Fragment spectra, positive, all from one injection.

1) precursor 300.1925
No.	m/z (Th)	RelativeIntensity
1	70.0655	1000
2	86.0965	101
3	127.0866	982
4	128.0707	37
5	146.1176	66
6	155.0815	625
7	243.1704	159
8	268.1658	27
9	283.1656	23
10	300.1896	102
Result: C14H26N3O4+; most likely C14H25N3O4 as [M+H]+. No structure assigned. Confidence 1.00. RT 2.5 min.

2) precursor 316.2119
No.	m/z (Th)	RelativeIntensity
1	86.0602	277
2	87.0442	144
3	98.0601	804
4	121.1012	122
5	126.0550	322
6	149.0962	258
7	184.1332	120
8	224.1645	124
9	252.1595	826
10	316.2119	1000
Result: C16H30NO5+; most likely C16H29NO5 as [M+H]+. No structure assigned. Confidence 0.93. RT 3.5 min.
Ranked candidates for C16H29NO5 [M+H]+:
- O=C(O)CCCCCCCCCCC(=O)NCCCC(=O)O (in silico) (7%)
- CCOC(=O)CCCCCCCCC(=O)NCCCC(=O)O (in silico) (4%)
- something else (89%)

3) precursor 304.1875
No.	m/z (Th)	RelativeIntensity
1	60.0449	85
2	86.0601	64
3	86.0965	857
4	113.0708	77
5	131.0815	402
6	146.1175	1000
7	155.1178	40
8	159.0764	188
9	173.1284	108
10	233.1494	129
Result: C13H26N3O5+; most likely C13H25N3O5 as [M+H]+. No structure assigned. Likely class: Polypeptides. Confidence 0.99. RT 2.3 min.

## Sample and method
Source given for the study: environmental samples
Mass spectrometer: Q Exactive
Method: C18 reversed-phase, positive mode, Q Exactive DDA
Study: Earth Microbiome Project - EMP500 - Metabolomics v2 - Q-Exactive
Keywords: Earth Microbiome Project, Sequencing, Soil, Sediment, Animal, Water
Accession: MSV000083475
